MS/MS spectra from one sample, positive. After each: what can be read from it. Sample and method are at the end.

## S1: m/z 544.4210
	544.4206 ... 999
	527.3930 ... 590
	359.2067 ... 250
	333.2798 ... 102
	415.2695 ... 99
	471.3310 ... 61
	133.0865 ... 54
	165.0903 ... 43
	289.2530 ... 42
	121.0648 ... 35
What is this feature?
Likely formula C30H54O7 ([M+NH4]+, ion C30H58NO7+). Estimated probability 0.94. RT = 2.1 min.
Peaks: m/z 121.0648 C8H9O+ | m/z 165.0903 C10H13O2+ | m/z 289.2530 C20H33O+ | m/z 359.2067 C18H31O7+ | m/z 415.2695 C22H39O7+ | m/z 471.3310 C26H47O7+ | m/z 527.3930 C30H55O7+ | m/z 544.4206 C30H58NO7+ (precursor)
Possible structures for C30H54O7 [M+NH4]+ (probability): 0.11 CC(C)(C)CC(C)(C)c1ccc(OCCOCCOCCOCCOCCOCCO)c(C(C)(C)C)c1 (in silico) | 0.89 not listed

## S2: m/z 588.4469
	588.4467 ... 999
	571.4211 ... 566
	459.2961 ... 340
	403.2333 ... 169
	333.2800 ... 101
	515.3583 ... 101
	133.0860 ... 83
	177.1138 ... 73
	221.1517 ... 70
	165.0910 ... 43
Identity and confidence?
Likely formula C32H58O8 ([M+NH4]+, ion C32H62NO8+). Likely class: Benzene and substituted derivatives. Estimated probability 0.97. RT = 2.1 min.
Peaks: m/z 165.0910 C10H13O2+ | m/z 403.2333 C20H35O8+ | m/z 459.2961 C24H43O8+ | m/z 515.3583 C28H51O8+ | m/z 571.4211 C32H59O8+ | m/z 588.4467 C32H62NO8+ (precursor)

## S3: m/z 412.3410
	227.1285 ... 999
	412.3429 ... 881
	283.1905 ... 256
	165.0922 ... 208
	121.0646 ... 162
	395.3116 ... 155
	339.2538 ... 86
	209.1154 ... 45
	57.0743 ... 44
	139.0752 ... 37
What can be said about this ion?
Ion formula C24H46NO4+; adduct and structure open. Estimated probability 1.00. RT = 2.3 min.
Peaks: m/z 121.0646 C8H9O+ | m/z 165.0922 C10H13O2+ | m/z 227.1285 C12H19O4+ | m/z 283.1905 C16H27O4+ | m/z 339.2538 C20H35O4+ | m/z 412.3429 C24H46NO4+ (precursor)

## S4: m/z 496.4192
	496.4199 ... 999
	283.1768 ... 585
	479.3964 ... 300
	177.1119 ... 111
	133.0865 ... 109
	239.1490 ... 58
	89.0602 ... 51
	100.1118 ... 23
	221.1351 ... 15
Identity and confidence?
Likely formula C26H54O7 ([M+NH4]+, ion C26H58NO7+). Likely class: Organooxygen compounds. Estimated probability 0.99. RT = 2.3 min.
Peaks: m/z 239.1490 C10H23O6+ | m/z 283.1768 C12H27O7+ | m/z 479.3964 C26H55O7+ | m/z 496.4199 C26H58NO7+ (precursor)
Possible structures for C26H54O7 [M+NH4]+ (probability): 0.30 3,6,9,12,15,18-Hexaoxadotriacontan-1-ol, CCCCCCCCCCCCCCOCCOCCOCCOCCOCCOCCO | 0.07 CCCCCCCCCCCCC(C)OCCOCCOCCOCCOCCOCCO (in silico) | 0.63 not listed

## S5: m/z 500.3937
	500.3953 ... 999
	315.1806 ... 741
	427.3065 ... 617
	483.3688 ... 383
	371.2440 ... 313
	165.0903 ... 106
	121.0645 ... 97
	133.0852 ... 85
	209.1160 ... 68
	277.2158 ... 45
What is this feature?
Likely formula C28H50O6 ([M+NH4]+, ion C28H54NO6+). Likely class: Benzene and substituted derivatives. Estimated probability 1.00. RT = 2.4 min.
Peaks: m/z 121.0645 C8H9O+ | m/z 165.0903 C10H13O2+ | m/z 209.1160 C12H17O3+ | m/z 315.1806 C16H27O6+ | m/z 371.2440 C20H35O6+ | m/z 427.3065 C24H43O6+ | m/z 483.3688 C28H51O6+ | m/z 500.3953 C28H54NO6+ (precursor)

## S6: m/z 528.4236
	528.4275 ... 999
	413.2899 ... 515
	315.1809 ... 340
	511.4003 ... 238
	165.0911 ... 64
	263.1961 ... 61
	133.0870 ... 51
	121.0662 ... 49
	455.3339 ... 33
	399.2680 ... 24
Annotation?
Likely formula C30H54O6 ([M+NH4]+, ion C30H58NO6+). Estimated probability 0.99. RT = 3.2 min.
Peaks: m/z 165.0911 C10H13O2+ | m/z 315.1809 C16H27O6+ | m/z 413.2899 C23H41O6+ | m/z 455.3339 C26H47O6+ | m/z 511.4003 C30H55O6+ | m/z 528.4275 C30H58NO6+ (precursor)

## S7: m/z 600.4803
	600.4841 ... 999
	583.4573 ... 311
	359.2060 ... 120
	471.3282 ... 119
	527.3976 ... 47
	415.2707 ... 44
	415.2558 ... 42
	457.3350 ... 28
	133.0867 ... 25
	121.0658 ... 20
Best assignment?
Likely formula C34H62O7 ([M+NH4]+, ion C34H66NO7+). Estimated probability 0.95. RT = 3.3 min.
Peaks: m/z 121.0658 C8H9O+ | m/z 359.2060 C18H31O7+ | m/z 415.2707 C22H39O7+ | m/z 527.3976 C30H55O7+ | m/z 583.4573 C34H63O7+ | m/z 600.4841 C34H66NO7+ (precursor)
Possible structures for C34H62O7 [M+NH4]+ (probability): 0.10 CCCCCCCCOCCOCCOCCOCCOCCOCCOc1ccc(C(C)(C)CC(C)(C)C)cc1 (in silico) | 0.09 CC(C)(C)CC(C)(C)c1ccc(OCCOCCOCCOCCOCCOCCO)c(C(C)(C)CC(C)(C)C)c1 (in silico) | 0.81 not listed

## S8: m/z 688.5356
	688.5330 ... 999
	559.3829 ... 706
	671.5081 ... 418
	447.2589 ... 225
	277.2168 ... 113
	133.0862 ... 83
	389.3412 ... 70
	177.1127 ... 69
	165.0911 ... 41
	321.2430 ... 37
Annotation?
Likely formula C38H70O9 ([M+NH4]+, ion C38H74NO9+). Estimated probability 0.96. RT = 3.4 min.
Peaks: m/z 165.0911 C10H13O2+ | m/z 277.2168 C18H29O2+ | m/z 321.2430 C20H33O3+ | m/z 447.2589 C22H39O9+ | m/z 559.3829 C30H55O9+ | m/z 671.5081 C38H71O9+ | m/z 688.5330 C38H74NO9+ (precursor)
Possible structures for C38H70O9 [M+NH4]+ (probability): 0.20 CC(C)(C)CC(C)(C)c1ccc(OCCOCCOCCOCCOCCOCCOCCOCCO)c(C(C)(C)CC(C)(C)C)c1 (in silico) | 0.80 not listed

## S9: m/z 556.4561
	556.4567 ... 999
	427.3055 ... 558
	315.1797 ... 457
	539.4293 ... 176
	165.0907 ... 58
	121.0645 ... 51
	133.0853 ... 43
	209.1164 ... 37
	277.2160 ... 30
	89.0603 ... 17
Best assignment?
Likely formula C32H58O6 ([M+NH4]+, ion C32H62NO6+). Likely class: Benzene and substituted derivatives. Estimated probability 0.99. RT = 3.8 min.
Peaks: m/z 121.0645 C8H9O+ | m/z 165.0907 C10H13O2+ | m/z 209.1164 C12H17O3+ | m/z 277.2160 C18H29O2+ | m/z 315.1797 C16H27O6+ | m/z 427.3055 C24H43O6+ | m/z 539.4293 C32H59O6+ | m/z 556.4567 C32H62NO6+ (precursor)
Possible structures for C32H58O6 [M+NH4]+ (probability): 0.13 CCCCCCCCOCCOCCOCCOCCOCCOc1ccc(C(C)(C)CC(C)(C)C)cc1 (in silico) | 0.06 CCCCC(CC)COCCOCCOCCOCCOCCOc1ccc(C(C)(C)CC(C)(C)C)cc1 (in silico) | 0.81 not listed

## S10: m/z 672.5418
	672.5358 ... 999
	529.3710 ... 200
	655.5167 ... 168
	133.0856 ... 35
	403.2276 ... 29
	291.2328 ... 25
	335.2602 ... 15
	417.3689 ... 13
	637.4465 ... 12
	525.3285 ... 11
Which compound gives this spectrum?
Best formula C37H71N5O4 as [M+Na]+; not identified further. RT = 4.4 min.
Peaks: m/z 291.2328 C19H31O2+ | m/z 335.2602 C21H35O3+ | m/z 529.3710 C28H50N4NaO4+ | m/z 655.5167 C37H68N4NaO4+ | m/z 672.5358 C37H71N5NaO4+ (precursor)

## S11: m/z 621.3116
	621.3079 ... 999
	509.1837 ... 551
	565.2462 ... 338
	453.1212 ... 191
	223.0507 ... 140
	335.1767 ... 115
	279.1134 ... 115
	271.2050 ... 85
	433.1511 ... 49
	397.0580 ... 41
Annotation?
Likely formula C33H50O7P2 ([M+H]+, ion C33H51O7P2+). Likely class: Benzene and substituted derivatives. Estimated probability 0.95. RT = 4.7 min.
Peaks: m/z 271.2050 C19H27O+ | m/z 397.0580 C17H19O7P2+ | m/z 433.1511 C19H31O7P2+ | m/z 453.1212 C21H27O7P2+ | m/z 509.1837 C25H35O7P2+ | m/z 565.2462 C29H43O7P2+ | m/z 621.3079 C33H51O7P2+ (precursor)
Possible structures for C33H50O7P2 [M+H]+ (probability): 0.30 CC(C)(C)c1ccc(OP2OCC3(CO2)COP(=O)(Oc2ccc(C(C)(C)C)cc2C(C)(C)C)OC3)c(C(C)(C)C)c1 | 0.04 CC(C)(C)c1ccc(OP2(=O)OCC3(CO2)COP(=O)(c2ccc(C(C)(C)C)cc2C(C)(C)C)OC3)c(C(C)(C)C)c1 (in silico) | 0.66 not listed

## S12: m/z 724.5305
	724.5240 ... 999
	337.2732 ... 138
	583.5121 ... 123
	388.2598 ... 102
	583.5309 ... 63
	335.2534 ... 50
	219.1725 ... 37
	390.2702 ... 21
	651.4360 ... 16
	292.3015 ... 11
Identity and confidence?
Likely formula C41H74NO7P ([M+H]+, ion C41H75NO7P+). Likely class: Glycerophospholipids. Estimated probability 0.96. RT = 6.4 min.
Peaks: m/z 292.3015 C20H38N+ | m/z 337.2732 C21H37O3+ | m/z 388.2598 C20H39NO4P+ | m/z 583.5121 C39H67O3+ | m/z 651.4360 C37H64O7P+ | m/z 724.5240 C41H75NO7P+ (precursor)

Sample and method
Species: Rattus norvegicus
Treatment: 10 minutes exercise
Material: isolated skeletal muscle mitochondria (gastrocnemius)
Strain: low capacity runner (LCR)
Method: positive mode
Title: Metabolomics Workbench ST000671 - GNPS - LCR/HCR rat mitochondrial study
